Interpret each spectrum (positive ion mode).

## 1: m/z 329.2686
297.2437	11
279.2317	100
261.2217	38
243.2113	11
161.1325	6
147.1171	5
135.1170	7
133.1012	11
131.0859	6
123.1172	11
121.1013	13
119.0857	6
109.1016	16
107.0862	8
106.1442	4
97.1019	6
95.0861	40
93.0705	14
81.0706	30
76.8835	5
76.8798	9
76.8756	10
C19H37O4+; most likely C19H36O4 as [M+H]+. No structure assigned. (p = 0.85). Observed at 468 s.
Fragment ions: 81.0706: C6H9+; 93.0705: C7H9+; 95.0861: C7H11+; 97.1019: C7H13+; 107.0862: C8H11+; 109.1016: C8H13+; 119.0857: C9H11+; 121.1013: C9H13+; 123.1172: C9H15+; 131.0859: C10H11+; 133.1012: C10H13+; 135.1170: C10H15+; 147.1171: C11H15+; 161.1325: C12H17+; 243.2113: C18H27+; 261.2217: C18H29O+; 279.2317: C18H31O2+; 297.2437: C18H33O3+

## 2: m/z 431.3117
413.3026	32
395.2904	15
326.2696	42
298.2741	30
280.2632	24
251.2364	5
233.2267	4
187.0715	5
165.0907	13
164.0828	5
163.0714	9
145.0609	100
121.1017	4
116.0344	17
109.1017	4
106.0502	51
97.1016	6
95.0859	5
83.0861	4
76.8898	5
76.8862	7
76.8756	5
C22H43N2O6+; most likely C22H42N2O6 as [M+H]+. No structure assigned. Likely class: Carboxylic acids and derivatives. (p = 0.97). Observed at 472 s.
Possible structures for C22H42N2O6 [M+H]+ (probability): N-3-hydroxy-13-methyl-hexadecanoyl glycyl-serine, CC(C)CCCCCCCCCCCC(O)CC(=O)NCC(=O)NC(CO)C(=O)O 0.30; CCCCCCCCCCCCCCC(O)CC(=O)NCC(=O)NC(CO)C(=O)O (in silico) 0.03; CCCC(C)CCCCCCCCCC(O)CC(=O)NCC(=O)NC(CO)C(=O)O 0.03; other 0.64
Fragment ions: 83.0861: C6H11+; 95.0859: C7H11+; 97.1016: C7H13+; 106.0502: C3H8NO3+; 109.1017: C8H13+; 116.0344: C4H6NO3+; 121.1017: C9H13+; 145.0609: C5H9N2O3+; 163.0714: C5H11N2O4+; 165.0907: C10H13O2+; 187.0715: C7H11N2O4+; 233.2267: C17H29+; 251.2364: C17H31O+; 280.2632: C18H34NO+; 298.2741: C18H36NO2+; 326.2696: C19H36NO3+; 395.2904: C22H39N2O4+; 413.3026: C22H41N2O5+

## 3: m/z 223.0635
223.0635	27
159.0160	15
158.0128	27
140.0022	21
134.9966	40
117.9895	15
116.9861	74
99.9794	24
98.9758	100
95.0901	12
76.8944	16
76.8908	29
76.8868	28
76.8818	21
No annotation. Observed at 478 s.

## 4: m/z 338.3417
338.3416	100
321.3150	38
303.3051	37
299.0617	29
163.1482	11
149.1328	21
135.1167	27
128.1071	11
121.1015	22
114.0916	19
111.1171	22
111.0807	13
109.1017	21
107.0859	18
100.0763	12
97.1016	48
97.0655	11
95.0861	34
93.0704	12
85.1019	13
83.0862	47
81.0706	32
Lipid FA 22:1 amide (C22H43NO, [M+H]+), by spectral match. Belongs to fatty acid amide. Observed at 480 s.
Fragment ions: 81.0706: C6H9+; 83.0862: C6H11+; 85.1019: C6H13+; 93.0704: C7H9+; 95.0861: C7H11+; 97.0655: C6H9O+; 97.1016: C7H13+; 100.0763: C5H10NO+; 107.0859: C8H11+; 109.1017: C8H13+; 111.0807: C7H11O+; 111.1171: C8H15+; 114.0916: C6H12NO+; 121.1015: C9H13+; 128.1071: C7H14NO+; 135.1167: C10H15+; 149.1328: C11H17+; 163.1482: C12H19+; 303.3051: C22H39+; 321.3150: C22H41O+; 338.3416: C22H44NO+ (precursor)

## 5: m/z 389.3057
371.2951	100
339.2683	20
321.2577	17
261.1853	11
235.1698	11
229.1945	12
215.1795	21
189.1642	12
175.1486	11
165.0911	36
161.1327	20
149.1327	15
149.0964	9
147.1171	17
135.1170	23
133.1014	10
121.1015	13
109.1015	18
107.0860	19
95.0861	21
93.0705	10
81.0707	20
Ion formula C25H41O3+; adduct and structure open. Likely class: Steroids and steroid derivatives. (p = 1.00). Observed at 489 s.
Fragment ions: 81.0707: C6H9+; 93.0705: C7H9+; 95.0861: C7H11+; 107.0860: C8H11+; 109.1015: C8H13+; 121.1015: C9H13+; 133.1014: C10H13+; 135.1170: C10H15+; 147.1171: C11H15+; 149.0964: C10H13O+; 149.1327: C11H17+; 161.1327: C12H17+; 165.0911: C10H13O2+; 175.1486: C13H19+; 189.1642: C14H21+; 215.1795: C16H23+; 229.1945: C17H25+; 235.1698: C15H23O2+; 261.1853: C17H25O2+; 321.2577: C24H33+; 339.2683: C24H35O+; 371.2951: C25H39O2+

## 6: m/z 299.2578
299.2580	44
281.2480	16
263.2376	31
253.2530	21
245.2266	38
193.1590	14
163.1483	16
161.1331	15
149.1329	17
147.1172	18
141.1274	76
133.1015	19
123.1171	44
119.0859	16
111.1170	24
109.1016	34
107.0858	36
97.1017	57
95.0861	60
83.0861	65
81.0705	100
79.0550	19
Level 3: related to FA 18:2, with +H2O (+18.0106 Da). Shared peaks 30, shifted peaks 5. Ion formula C18H35O3+. Suggests water added: a hydrated form, or a less dehydrated ion of the same compound. The scaffold is a hypothesis. Observed at 489 s.
Fragment ions: 81.0705: C6H9+; 83.0861: C6H11+; 95.0861: C7H11+; 97.1017: C7H13+; 107.0858: C8H11+; 109.1016: C8H13+; 111.1170: C8H15+; 119.0859: C9H11+; 123.1171: C9H15+; 133.1015: C10H13+; 141.1274: C9H17O+; 147.1172: C11H15+; 149.1329: C11H17+; 161.1331: C12H17+; 163.1483: C12H19+; 245.2266: C18H29+; 263.2376: C18H31O+; 281.2480: C18H33O2+; 299.2580: C18H35O3+ (precursor)

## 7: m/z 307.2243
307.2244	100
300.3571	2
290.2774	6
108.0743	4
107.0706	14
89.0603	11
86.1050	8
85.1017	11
C17H32NaO3+; most likely C17H32O3 as [M+Na]+. No structure assigned. Another ion of the same compound would help confirm this. (p = 0.91). Observed at 499 s.
Fragment ions: 85.1017: C6H13+; 107.0706: C4H11O3+; 307.2244: C17H32NaO3+ (precursor)

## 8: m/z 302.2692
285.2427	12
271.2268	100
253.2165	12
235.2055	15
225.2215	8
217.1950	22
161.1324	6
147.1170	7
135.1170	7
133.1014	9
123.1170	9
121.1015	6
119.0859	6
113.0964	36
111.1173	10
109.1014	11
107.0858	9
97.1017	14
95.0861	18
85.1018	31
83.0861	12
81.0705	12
Ion formula C17H36NO3+; adduct and structure open. Likely class: Fatty Acyls. (p = 1.00). Observed at 499 s.
Fragment ions: 81.0705: C6H9+; 83.0861: C6H11+; 85.1018: C6H13+; 95.0861: C7H11+; 97.1017: C7H13+; 107.0858: C8H11+; 109.1014: C8H13+; 111.1173: C8H15+; 113.0964: C7H13O+; 119.0859: C9H11+; 121.1015: C9H13+; 123.1170: C9H15+; 133.1014: C10H13+; 135.1170: C10H15+; 147.1170: C11H15+; 161.1324: C12H17+; 217.1950: C16H25+; 225.2215: C15H29O+; 235.2055: C16H27O+; 253.2165: C16H29O2+; 271.2268: C16H31O3+; 285.2427: C17H33O3+

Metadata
Organism or sample type: Mus musculus
Acquired on: Q Exactive
Extract: methanol-water (4:1)
Method: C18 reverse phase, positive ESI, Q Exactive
Time: day 4
Health: healthy
Treatment: normal chow diet (control)
Material: feces
Project: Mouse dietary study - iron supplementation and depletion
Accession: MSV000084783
